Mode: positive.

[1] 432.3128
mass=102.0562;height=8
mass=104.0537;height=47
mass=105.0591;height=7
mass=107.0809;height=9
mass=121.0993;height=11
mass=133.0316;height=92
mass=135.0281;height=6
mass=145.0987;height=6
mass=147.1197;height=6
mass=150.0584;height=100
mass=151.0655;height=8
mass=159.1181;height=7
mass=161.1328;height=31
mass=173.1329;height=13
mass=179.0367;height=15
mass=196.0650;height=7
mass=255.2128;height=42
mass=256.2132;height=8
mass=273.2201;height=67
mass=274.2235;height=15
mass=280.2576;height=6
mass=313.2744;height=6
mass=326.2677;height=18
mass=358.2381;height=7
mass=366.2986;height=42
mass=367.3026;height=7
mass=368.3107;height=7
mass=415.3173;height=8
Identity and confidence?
Likely formula C23H45NO4S ([M+H]+, ion C23H46NO4S+). Class: Carboxylic acids and derivatives. Estimated probability 0.92. RT 415 s.
Annotated peaks: 104.0537 C4H10NS+; 133.0316 C5H9O2S+; 147.1197 C8H19S+; 150.0584 C5H12NO2S+; 161.1328 C12H17+; 173.1329 C13H17+; 179.0367 C6H11O4S+; 313.2744 C19H37O3+ loss of C4H9NOS; 326.2677 C19H36NO3+ loss of C4H10OS; 366.2986 C22H40NO3+ loss of CH6OS

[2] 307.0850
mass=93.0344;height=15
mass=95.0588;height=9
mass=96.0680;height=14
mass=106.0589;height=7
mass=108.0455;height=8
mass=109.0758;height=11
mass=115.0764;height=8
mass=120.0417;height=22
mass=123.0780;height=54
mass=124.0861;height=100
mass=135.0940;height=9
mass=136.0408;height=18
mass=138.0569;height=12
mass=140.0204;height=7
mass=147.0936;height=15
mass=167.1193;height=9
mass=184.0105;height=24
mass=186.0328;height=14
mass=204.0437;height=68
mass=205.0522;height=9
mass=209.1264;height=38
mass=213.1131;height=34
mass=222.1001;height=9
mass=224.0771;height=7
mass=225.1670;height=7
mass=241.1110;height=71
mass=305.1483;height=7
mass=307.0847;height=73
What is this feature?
Likely formula C13H14N4O3S ([M+H]+, ion C13H15N4O3S+). Class: Benzene and substituted derivatives. Estimated probability 0.96. RT 156 s.
Chance of each structure for C13H14N4O3S [M+H]+: formylsulfamethin, Cc1cc(NS(=O)(=O)c2ccc(NC=O)cc2)nc(C)n1: 0.23; C=Nc1ccc(S(=O)(=O)Nc2nc(C)cc(C)n2)cc1O (in silico): 0.10; Cc1cc(C)nc(NS(=O)(=O)c2ccc(NC=O)cc2)n1: 0.09; none of these: 0.58
Annotated peaks: 93.0344 C6H5O+; 109.0758 C6H9N2+ loss of C7H6N2O3S; 124.0861 C6H10N3+ loss of C7H5NO3S; 186.0328 C6H8N3O2S+ loss of C7H7NO; 204.0437 C6H10N3O3S+ loss of C7H5N; 213.1131 C12H13N4+ loss of CH2O3S; 307.0847 precursor

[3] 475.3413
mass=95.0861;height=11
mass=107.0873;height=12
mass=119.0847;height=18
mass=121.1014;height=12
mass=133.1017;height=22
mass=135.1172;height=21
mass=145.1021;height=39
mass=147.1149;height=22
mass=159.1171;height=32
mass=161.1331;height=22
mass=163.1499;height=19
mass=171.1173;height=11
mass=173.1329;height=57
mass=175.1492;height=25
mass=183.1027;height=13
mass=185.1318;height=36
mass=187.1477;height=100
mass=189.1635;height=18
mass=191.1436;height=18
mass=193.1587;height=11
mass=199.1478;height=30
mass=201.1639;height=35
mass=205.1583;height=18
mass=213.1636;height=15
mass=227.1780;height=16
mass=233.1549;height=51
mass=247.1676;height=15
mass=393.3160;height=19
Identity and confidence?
Likely formula C29H46O5 ([M+H]+, ion C29H47O5+). Class: Prenol lipids. Estimated probability 0.92. RT 318 s.
Annotated peaks: 95.0861 C7H11+; 119.0847 C9H11+; 121.1014 C9H13+; 133.1017 C10H13+; 135.1172 C10H15+; 159.1171 C12H15+; 161.1331 C12H17+; 171.1173 C13H15+; 173.1329 C13H17+; 185.1318 C14H17+; 187.1477 C14H19+; 189.1635 C14H21+; 191.1436 C13H19O+; 193.1587 C13H21O+; 199.1478 C15H19+; 201.1639 C15H21+; 205.1583 C14H21O+; 213.1636 C16H21+; 393.3160 C28H41O+ loss of CH6O4

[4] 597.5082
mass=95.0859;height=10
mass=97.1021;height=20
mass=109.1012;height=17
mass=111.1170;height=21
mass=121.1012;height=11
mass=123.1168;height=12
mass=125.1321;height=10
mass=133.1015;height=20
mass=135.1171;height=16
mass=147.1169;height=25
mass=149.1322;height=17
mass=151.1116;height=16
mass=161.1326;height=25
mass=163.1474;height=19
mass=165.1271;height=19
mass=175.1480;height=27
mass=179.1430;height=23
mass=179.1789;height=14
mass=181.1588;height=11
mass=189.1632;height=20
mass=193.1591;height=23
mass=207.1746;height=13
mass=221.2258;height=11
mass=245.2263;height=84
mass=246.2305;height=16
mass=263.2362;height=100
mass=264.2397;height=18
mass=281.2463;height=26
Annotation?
Composition C36H69O6+; not identified further. Class: Fatty Acyls. Estimated probability 0.99. RT 403 s.
Annotated peaks: 95.0859 C7H11+; 97.1021 C7H13+; 109.1012 C8H13+; 111.1170 C8H15+; 121.1012 C9H13+; 123.1168 C9H15+; 125.1321 C9H17+; 133.1015 C10H13+; 135.1171 C10H15+; 147.1169 C11H15+; 149.1322 C11H17+; 151.1116 C10H15O+; 161.1326 C12H17+; 163.1474 C12H19+; 165.1271 C11H17O+; 175.1480 C13H19+; 179.1430 C12H19O+; 179.1789 C13H23+; 181.1588 C12H21O+; 189.1632 C14H21+; 193.1591 C13H21O+; 207.1746 C14H23O+; 221.2258 C16H29+; 245.2263 C18H29+; 263.2362 C18H31O+; 281.2463 C18H33O2+

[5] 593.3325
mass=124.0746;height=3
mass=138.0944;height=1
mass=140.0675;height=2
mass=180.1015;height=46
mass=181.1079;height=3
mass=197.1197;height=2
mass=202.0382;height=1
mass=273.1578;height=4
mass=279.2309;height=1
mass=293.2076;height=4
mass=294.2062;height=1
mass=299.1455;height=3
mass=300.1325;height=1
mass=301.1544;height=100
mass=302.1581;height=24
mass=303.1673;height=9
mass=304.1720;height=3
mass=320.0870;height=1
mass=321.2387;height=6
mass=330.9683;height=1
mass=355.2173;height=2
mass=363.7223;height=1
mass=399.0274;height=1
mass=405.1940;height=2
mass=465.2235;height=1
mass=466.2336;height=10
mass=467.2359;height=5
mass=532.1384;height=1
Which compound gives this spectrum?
Likely formula C33H44N4O6 ([M+H]+, ion C33H45N4O6+). Class: Tetrapyrroles and derivatives. Estimated probability 0.96. RT 400 s.
Chance of each structure for C33H44N4O6 [M+H]+: Urobilinogen, CCC1=C(C)C(Cc2[nH]c(Cc3[nH]c(CC4NC(=O)C(C)=C4CC)c(C)c3CCC(=O)O)c(CCC(=O)O)c2C)NC1=O: 0.45; none of these: 0.55
Annotated peaks: 180.1015 C10H14NO2+; 293.2076 C13H29N2O5+; 301.1544 C17H21N2O3+; 321.2387 C15H33N2O5+; 466.2336 C26H32N3O5+ loss of C7H13NO

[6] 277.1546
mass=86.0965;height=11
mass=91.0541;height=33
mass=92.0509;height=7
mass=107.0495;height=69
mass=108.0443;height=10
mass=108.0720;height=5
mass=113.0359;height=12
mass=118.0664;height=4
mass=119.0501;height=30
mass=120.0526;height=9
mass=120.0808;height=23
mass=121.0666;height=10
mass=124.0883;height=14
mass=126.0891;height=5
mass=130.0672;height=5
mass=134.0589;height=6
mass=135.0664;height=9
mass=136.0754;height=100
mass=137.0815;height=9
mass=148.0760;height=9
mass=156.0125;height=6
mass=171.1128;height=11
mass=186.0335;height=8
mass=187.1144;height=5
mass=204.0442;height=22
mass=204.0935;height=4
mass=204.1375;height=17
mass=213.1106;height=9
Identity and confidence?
[M+H]+ of C15H20N2O3. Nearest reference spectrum Cyclo(Tyr-Leu), CC(C)CC1NC(=O)C(Cc2ccc(O)cc2)NC1=O; the fit is partial, so an isomer is as likely. Class: Carboxylic acids and derivatives. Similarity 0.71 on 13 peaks. RT 157 s.
Annotated peaks: 86.0965 C5H12N+ loss of C10H9NO3; 91.0541 C7H7+ loss of C8H14N2O3; 107.0495 C7H7O+ loss of C8H14N2O2; 136.0754 C8H10NO+ loss of C7H11NO2; 148.0760 C9H10NO+ loss of C6H11NO2; 171.1128 C8H15N2O2+ loss of C7H6O; 204.1375 C13H18NO+ loss of C2H3NO2

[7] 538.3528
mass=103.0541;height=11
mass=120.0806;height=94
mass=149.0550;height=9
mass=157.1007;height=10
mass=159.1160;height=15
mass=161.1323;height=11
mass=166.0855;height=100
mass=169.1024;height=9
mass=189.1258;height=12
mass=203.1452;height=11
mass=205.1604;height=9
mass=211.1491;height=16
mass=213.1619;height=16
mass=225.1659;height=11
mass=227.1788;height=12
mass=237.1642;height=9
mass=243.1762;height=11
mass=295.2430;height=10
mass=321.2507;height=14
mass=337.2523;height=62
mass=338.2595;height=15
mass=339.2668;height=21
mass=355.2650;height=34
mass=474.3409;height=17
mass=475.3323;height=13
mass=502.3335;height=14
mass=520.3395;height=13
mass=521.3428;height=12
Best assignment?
Composition C33H48NO5+; not identified further. Class: Steroids and steroid derivatives. Estimated probability 0.97. RT 378 s.
Annotated peaks: 103.0541 C8H7+; 120.0806 C8H10N+; 157.1007 C12H13+; 159.1160 C12H15+; 161.1323 C12H17+; 166.0855 C9H12NO2+; 227.1788 C17H23+; 237.1642 C18H21+; 295.2430 C22H31+; 337.2523 C24H33O+; 338.2595 C24H34O+•; 339.2668 C24H35O+ loss of C9H13NO4

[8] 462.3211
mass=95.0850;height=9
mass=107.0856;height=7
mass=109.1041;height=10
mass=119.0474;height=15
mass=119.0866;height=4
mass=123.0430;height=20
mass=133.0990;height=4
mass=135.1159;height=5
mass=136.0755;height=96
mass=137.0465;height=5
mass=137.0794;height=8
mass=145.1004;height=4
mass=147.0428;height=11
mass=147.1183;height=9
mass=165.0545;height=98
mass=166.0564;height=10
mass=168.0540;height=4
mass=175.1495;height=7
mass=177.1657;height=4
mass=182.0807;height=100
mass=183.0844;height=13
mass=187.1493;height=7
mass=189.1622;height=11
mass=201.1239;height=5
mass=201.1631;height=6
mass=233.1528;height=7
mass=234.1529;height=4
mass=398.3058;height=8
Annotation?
Likely formula C27H43NO5 ([M+H]+, ion C27H44NO5+). Class: Carboxylic acids and derivatives. Estimated probability 0.96. RT 377 s.
Annotated peaks: 95.0850 C7H11+; 107.0856 C8H11+; 135.1159 C10H15+; 136.0755 C8H10NO+; 165.0545 C9H9O3+; 182.0807 C9H12NO3+; 201.1631 C15H21+; 233.1528 C15H21O2+; 398.3058 C26H40NO2+ loss of CH2O2 + H2O

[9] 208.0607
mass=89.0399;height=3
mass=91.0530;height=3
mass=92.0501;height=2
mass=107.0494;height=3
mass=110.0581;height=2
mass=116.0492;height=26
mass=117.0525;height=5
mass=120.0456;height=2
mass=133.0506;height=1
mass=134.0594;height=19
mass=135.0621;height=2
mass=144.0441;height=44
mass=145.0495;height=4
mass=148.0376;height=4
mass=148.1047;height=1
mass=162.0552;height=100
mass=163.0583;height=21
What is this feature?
Level 3: related to the [M+H]+ ion of 2-oxo-1,2,3,4-tetrahydroquinoline-4-carboxylic acid, O=C1CC(C(=O)O)c2ccccc2N1, with +O (+15.9949 Da). So [M+H]+ of C10H9NO4. Suggests an extra oxygen (hydroxylated or oxidized form). The formula is firmer than the structure. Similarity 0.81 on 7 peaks. RT 86 s.
Annotated peaks: 107.0494 C7H7O+ loss of C3H3NO3; 134.0594 C8H8NO+ loss of C2H2O3; 144.0441 C9H6NO+ loss of CH2O2 + H2O; 162.0552 C9H8NO2+ loss of CH2O2

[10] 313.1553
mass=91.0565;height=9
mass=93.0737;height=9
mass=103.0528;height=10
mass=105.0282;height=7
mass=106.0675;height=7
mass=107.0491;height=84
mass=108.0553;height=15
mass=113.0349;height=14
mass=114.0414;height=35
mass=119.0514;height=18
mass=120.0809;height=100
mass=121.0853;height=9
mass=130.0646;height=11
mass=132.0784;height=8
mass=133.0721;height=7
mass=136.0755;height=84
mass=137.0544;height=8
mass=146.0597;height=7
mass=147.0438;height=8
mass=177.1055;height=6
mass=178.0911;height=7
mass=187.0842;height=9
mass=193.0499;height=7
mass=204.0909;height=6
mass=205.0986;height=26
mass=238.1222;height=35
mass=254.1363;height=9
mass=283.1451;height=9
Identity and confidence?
Likely formula C18H20N2O3 ([M+H]+, ion C18H21N2O3+). Estimated probability 0.91. RT 189 s.
Annotated peaks: 107.0491 C7H7O+; 113.0349 C4H5N2O2+; 120.0809 C8H10N+ loss of C10H11NO3; 130.0646 C9H8N+ loss of C9H13NO3; 136.0755 C8H10NO+ loss of C10H11NO2; 146.0597 C9H8NO+ loss of C9H13NO2; 147.0438 C9H7O2+ loss of C9H14N2O; 238.1222 C16H16NO+ loss of C2H5NO2; 283.1451 C17H19N2O2+ loss of CH2O

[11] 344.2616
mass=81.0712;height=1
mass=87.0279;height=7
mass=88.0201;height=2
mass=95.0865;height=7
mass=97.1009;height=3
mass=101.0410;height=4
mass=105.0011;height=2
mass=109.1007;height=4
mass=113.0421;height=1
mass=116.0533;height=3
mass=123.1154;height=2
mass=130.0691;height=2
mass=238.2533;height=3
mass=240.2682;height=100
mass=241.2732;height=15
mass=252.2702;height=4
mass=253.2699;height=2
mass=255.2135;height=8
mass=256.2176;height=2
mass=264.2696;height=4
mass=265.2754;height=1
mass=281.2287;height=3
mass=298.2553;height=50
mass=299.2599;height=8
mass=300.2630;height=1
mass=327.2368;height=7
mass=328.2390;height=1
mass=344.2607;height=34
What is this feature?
Likely formula C19H37NO2S ([M+H]+, ion C19H38NO2S+). Class: Carboxylic acids and derivatives. Estimated probability 0.98. RT 442 s.
Chance of each structure for C19H37NO2S [M+H]+: CCCCCCCCCCCCCCCC1NC(C(=O)O)CS1 (in silico): 0.21; none of these: 0.79
Annotated peaks: 95.0865 C7H11+; 240.2682 C16H34N+ loss of C3H4O2S; 255.2135 C16H31S+ loss of C3H7NO2; 298.2553 C18H36NS+ loss of CH2O2; 344.2607 precursor

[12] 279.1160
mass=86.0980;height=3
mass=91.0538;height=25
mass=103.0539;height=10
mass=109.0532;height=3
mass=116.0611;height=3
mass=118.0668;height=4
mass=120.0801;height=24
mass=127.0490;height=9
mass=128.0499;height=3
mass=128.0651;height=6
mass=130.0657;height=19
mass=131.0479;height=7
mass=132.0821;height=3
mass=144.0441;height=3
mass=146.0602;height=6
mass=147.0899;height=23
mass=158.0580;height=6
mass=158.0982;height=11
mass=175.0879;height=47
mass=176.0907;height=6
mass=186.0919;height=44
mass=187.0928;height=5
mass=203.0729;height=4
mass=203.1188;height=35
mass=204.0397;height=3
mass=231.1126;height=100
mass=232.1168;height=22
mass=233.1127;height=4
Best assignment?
Likely formula C14H18N2O2S ([M+H]+, ion C14H19N2O2S+). Class: Carboxylic acids and derivatives. Estimated probability 0.93. RT 206 s.
Chance of each structure for C14H18N2O2S [M+H]+: 3-benzyl-6-(2-methylsulfanylethyl)piperazine-2,5-dione, CSCCC1NC(=O)C(Cc2ccccc2)NC1=O (in silico): 0.16; none of these: 0.84
Annotated peaks: 91.0538 C7H7+ loss of C7H12N2O2S; 103.0539 C8H7+ loss of C6H12N2O2S; 120.0801 C8H10N+ loss of C6H9NO2S; 130.0657 C9H8N+ loss of C5H11NO2S; 146.0602 C9H8NO+ loss of C5H11NOS; 186.0919 C12H12NO+ loss of C2H7NOS; 231.1126 C13H15N2O2+ loss of CH4S

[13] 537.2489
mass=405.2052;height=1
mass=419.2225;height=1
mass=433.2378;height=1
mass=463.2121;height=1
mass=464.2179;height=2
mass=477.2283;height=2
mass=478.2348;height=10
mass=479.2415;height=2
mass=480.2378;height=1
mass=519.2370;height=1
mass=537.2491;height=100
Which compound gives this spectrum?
Likely formula C32H32N4O4 ([M+H]+, ion C32H33N4O4+). Class: Tetrapyrroles and derivatives. Estimated probability 0.93. RT 433 s.
Chance of each structure for C32H32N4O4 [M+H]+: CCC1=C(C)C2=CC3=NC(=CC4=NC(=CC5=NC(=CC1=N2)C(C)=C5)C(C)=C4CCC(=O)O)C(CCC(=O)O)=C3C: 0.14; CCC1=C(C)C2=NC1=CC1=NC(=CC3=NC(=CC4=NC(=C2)C(C)=C4C(=O)O)C(CCC(=O)O)=C3C)C(C)=C1CC: 0.04; CC1=C(C)C2=NC1=CC1=NC(=CC3=NC(=CC4=NC(=C2)C(C)=C4C)C(C)=C3CCC(=O)O)C(CCC(=O)O)=C1C (in silico): 0.03; none of these: 0.79
Annotated peaks: 405.2052 C26H29O4+ loss of C6H4N4; 463.2121 C29H27N4O2+ loss of C3H6O2; 477.2283 C30H29N4O2+ loss of C2H4O2; 478.2348 C30H30N4O2+•; 519.2370 C32H31N4O3+ loss of H2O; 537.2491 precursor

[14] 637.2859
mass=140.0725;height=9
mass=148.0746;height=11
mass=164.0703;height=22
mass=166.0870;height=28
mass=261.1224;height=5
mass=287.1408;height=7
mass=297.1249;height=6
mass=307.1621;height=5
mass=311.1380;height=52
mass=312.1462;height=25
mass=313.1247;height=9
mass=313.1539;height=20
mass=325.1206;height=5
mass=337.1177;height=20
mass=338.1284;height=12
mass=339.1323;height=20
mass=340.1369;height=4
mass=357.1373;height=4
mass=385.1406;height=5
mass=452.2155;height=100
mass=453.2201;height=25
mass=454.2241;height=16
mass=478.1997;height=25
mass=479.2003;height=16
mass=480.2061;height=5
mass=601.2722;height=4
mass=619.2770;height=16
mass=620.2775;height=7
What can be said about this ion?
Likely formula C33H40N4O9 ([M+H]+, ion C33H41N4O9+). Estimated probability 0.93. RT 208 s.
Chance of each structure for C33H40N4O9 [M+H]+: CC1=C(CCC(=O)O)C(=Cc2[nH]c(CC3NC(=O)C(C(O)CO)=C3C)c(C)c2CCC(=O)O)N=C1C=C1NC(=O)C(C)=C1CCO (in silico): 0.06; Cc1c(C=O)[nH]c(Cc2[nH]c3c(c2C)C(=O)C(C(=O)O)C3c2[nH]c(CC3NC(=O)C(CO)C3C)c(C)c2CCC(=O)O)c1CCO (in silico): 0.04; none of these: 0.90
Annotated peaks: 148.0746 C7H8N4+•; 164.0703 C9H10NO2+; 166.0870 C9H12NO2+; 261.1224 C14H17N2O3+; 311.1380 C18H19N2O3+; 312.1462 C18H20N2O3+•; 313.1247 C10H21N2O9+; 313.1539 C18H21N2O3+; 337.1177 C19H17N2O4+; 338.1284 C22H16N3O+; 339.1323 C16H21NO7+•; 385.1406 C20H21N2O6+; 452.2155 C22H32N2O8+•; 478.1997 C31H28NO4+ loss of C2H13N3O5; 479.2003 C23H31N2O9+ loss of C10H10N2; 619.2770 C33H39N4O8+ loss of H2O

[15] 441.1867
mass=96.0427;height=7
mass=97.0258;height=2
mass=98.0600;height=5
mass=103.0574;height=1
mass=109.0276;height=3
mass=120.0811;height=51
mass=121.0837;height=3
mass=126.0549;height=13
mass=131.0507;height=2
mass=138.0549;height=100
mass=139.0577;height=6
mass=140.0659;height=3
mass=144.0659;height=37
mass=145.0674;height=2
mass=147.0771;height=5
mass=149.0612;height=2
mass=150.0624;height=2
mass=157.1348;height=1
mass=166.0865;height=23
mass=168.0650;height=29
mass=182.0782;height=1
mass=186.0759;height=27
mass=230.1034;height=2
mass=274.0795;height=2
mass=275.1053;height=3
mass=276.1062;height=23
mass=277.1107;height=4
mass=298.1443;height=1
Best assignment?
Likely formula C20H28N2O9 ([M+H]+, ion C20H29N2O9+). Estimated probability 0.98. RT 30 s.
Annotated peaks: 98.0600 C5H8NO+; 120.0811 C8H10N+; 126.0549 C6H8NO2+; 138.0549 C7H8NO2+; 144.0659 C6H10NO3+; 147.0771 C5H11N2O3+; 166.0865 C9H12NO2+; 168.0650 C8H10NO3+; 186.0759 C8H12NO4+

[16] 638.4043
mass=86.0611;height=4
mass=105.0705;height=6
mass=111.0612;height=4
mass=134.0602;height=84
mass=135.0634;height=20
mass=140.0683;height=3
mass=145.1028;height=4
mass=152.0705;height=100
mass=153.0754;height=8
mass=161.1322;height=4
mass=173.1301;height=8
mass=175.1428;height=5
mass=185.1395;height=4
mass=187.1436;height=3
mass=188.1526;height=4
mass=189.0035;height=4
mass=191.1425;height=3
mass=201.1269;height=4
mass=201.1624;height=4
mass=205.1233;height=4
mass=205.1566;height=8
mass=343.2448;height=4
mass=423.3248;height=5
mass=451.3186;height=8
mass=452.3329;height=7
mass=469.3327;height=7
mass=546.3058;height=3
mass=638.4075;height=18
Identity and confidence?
Likely formula C38H55NO7 ([M+H]+, ion C38H56NO7+). Class: Prenol lipids. Estimated probability 0.93. RT 393 s.
Chance of each structure for C38H55NO7 [M+H]+: CNc1ccccc1C(=O)OC1CC2(C)C(O)CC3(C)C(C(=O)CC4C5(C)CCC(O)C(C)(CO)C5CCC43C)C2CC1(C)C=O: 0.44; CNc1ccccc1C(=O)OC1CC2(C)C(O)CC3(C)C4(C)CCC5C(C)(CO)C(O)CCC5(C)C4CC4OC43C2CC1(C)C=O: 0.18; none of these: 0.38
Annotated peaks: 105.0705 C8H9+; 134.0602 C8H8NO+; 152.0705 C8H10NO2+; 161.1322 C12H17+; 201.1269 C14H17O+; 423.3248 C29H43O2+; 451.3186 C30H43O3+ loss of C8H13NO4; 469.3327 C30H45O4+ loss of C8H11NO3; 638.4075 precursor

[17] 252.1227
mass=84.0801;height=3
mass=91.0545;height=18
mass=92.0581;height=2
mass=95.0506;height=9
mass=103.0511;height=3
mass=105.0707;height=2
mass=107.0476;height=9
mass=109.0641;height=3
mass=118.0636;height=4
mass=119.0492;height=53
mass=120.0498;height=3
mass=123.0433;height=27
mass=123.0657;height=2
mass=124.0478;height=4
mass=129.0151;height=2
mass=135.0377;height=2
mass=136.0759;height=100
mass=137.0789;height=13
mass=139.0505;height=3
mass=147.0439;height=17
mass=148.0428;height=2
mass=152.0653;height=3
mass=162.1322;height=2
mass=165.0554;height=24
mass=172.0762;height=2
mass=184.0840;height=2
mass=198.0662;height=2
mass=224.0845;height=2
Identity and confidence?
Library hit: Tyr-C4:0; C13H17NO4; [M+H]+; CCCC(=O)NC(Cc1ccc(O)cc1)C(=O)O. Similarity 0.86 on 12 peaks. RT 166 s.
Annotated peaks: 91.0545 C7H7+ benzyl/tropylium; 109.0641 C7H9O+ from *Cc1ccc(O)cc1; 119.0492 C8H7O+ loss of C5H11NO3; 123.0433 C7H7O2+ loss of C6H11NO2; 136.0759 C8H10NO+ tyrosine immonium; 147.0439 C9H7O2+ loss of C4H11NO2; 165.0554 C9H9O3+ from *C(Cc1ccc(O)cc1)C(=O)O

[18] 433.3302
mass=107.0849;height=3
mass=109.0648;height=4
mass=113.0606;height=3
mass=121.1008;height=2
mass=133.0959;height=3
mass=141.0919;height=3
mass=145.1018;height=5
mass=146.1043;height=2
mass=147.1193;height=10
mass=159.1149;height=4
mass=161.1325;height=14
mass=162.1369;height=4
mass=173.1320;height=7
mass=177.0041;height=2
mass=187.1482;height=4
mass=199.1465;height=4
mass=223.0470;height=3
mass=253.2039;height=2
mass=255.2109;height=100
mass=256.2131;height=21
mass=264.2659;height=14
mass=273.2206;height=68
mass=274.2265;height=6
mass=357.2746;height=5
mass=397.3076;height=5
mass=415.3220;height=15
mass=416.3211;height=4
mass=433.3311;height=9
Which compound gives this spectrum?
Likely formula C27H44O4 ([M+H]+, ion C27H45O4+). Estimated probability 0.96. RT 419 s.
Annotated peaks: 109.0648 C7H9O+; 145.1018 C11H13+; 161.1325 C12H17+; 173.1320 C13H17+; 255.2109 C19H27+ loss of C8H18O4; 273.2206 C19H29O+ loss of C8H16O3; 415.3220 C27H43O3+ loss of H2O; 433.3311 precursor

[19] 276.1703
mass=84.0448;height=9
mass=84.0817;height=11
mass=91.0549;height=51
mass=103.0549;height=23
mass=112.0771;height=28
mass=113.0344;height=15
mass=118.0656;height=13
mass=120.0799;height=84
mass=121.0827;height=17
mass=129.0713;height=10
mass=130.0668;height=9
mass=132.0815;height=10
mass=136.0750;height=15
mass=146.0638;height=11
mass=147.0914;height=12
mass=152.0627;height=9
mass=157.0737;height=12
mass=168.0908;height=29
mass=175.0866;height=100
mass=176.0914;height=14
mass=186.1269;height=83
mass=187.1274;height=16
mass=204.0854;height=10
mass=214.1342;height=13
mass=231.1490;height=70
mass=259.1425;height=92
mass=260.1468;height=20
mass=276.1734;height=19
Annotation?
Composition C15H22N3O2+; not identified further. Class: Carboxylic acids and derivatives. Estimated probability 1.00. RT 36 s.
Chance of each structure for C15H21N3O2 [M+H]+: 3-(4-aminobutyl)-6-benzylpiperazine-2,5-dione, NCCCCC1NC(=O)C(Cc2ccccc2)NC1=O: 0.17; CC(C)(N)CC1NC(=O)C(Cc2ccccc2)NC1=O (in silico): 0.03; none of these: 0.80
Annotated peaks: 84.0448 C4H6NO+ loss of C11H16N2O; 91.0549 C7H7+ loss of C8H15N3O2; 103.0549 C8H7+ loss of C7H15N3O2; 113.0344 C4H5N2O2+ loss of C11H17N; 118.0656 C8H8N+ loss of C7H14N2O2; 120.0799 C8H10N+ loss of C7H12N2O2; 132.0815 C9H10N+ loss of C6H12N2O2; 136.0750 C8H10NO+ loss of C7H12N2O; 147.0914 C9H11N2+ loss of C6H11NO2; 175.0866 C10H11N2O+ loss of C5H11NO; 186.1269 C13H16N+ loss of C2H6N2O2; 214.1342 C13H16N3+ loss of C2H6O2; 231.1490 C14H19N2O+ loss of CH3NO; 276.1734 precursor

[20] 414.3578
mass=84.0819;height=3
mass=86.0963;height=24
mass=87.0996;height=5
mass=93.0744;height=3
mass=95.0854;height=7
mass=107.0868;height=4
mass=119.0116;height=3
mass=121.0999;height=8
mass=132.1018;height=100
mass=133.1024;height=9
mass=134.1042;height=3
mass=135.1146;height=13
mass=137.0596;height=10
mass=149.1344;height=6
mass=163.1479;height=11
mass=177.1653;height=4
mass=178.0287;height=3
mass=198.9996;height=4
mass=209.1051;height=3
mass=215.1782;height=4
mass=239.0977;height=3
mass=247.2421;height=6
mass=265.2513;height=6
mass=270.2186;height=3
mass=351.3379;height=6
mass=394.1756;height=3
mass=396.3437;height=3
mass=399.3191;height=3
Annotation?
Composition C24H48NO4+; not identified further. Class: Carboxylic acids and derivatives. Estimated probability 0.99. RT 431 s.
Annotated peaks: 86.0963 C5H12N+; 95.0854 C7H11+; 132.1018 C6H14NO2+; 137.0596 C8H9O2+; 163.1479 C12H19+

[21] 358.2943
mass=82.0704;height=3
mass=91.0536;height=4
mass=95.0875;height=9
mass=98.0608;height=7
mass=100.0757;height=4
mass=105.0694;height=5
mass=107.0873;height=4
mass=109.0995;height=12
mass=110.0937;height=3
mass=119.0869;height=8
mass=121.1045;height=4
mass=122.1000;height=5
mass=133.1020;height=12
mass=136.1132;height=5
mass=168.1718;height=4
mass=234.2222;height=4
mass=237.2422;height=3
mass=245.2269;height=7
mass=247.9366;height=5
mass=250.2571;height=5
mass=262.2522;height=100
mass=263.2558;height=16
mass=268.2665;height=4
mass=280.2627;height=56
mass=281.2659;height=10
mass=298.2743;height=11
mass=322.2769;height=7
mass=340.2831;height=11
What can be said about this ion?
Composition C20H40NO4+; not identified further. Estimated probability 1.00. RT 380 s.
Annotated peaks: 91.0536 C7H7+; 98.0608 C5H8NO+; 100.0757 C5H10NO+; 105.0694 C8H9+; 133.1020 C10H13+; 245.2269 C18H29+ loss of C2H11NO4; 262.2522 C18H32N+ loss of C2H8O4; 280.2627 C18H34NO+ loss of C2H6O3; 298.2743 C18H36NO2+ loss of C2H4O2; 340.2831 C20H38NO3+ loss of H2O

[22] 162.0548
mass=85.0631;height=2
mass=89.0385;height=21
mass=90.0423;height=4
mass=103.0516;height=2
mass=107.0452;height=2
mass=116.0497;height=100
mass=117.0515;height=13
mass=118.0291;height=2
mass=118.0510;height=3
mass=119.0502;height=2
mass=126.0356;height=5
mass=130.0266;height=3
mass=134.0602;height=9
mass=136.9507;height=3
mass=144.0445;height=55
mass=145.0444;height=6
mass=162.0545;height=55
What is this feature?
Likely formula C9H7NO2 ([M+H]+, ion C9H8NO2+). Estimated probability 0.95. RT 148 s.
Chance of each structure for C9H7NO2 [M+H]+: 2,4-Quinolinediol, Oc1cc(O)c2ccccc2n1: 0.21; 2,8-Quinolinediol, O=c1ccc2cccc(O)c2[nH]1: 0.06; quinoline-2,6-diol, Oc1ccc2nc(O)ccc2c1: 0.04; 7-hydroxy-1H-quinolin-2-one, O=c1ccc2ccc(O)cc2[nH]1: 0.04; none of these: 0.65
Annotated peaks: 89.0385 C7H5+ loss of C2H3NO2; 116.0497 C8H6N+ loss of CH2O2; 134.0602 C8H8NO+ loss of CO; 144.0445 C9H6NO+ loss of H2O; 162.0545 precursor

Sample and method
Sample origin: Mus musculus
Mass spectrometer: impact
Study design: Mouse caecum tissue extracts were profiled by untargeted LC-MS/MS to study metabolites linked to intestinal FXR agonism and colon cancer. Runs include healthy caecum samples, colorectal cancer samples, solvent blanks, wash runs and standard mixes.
Extract: methanol-water (1:1)
Method: C18 RP-UHPLC, Bruker Maxis Impact, positive ESI
Material: caecum tissue
Health: healthy
Dataset: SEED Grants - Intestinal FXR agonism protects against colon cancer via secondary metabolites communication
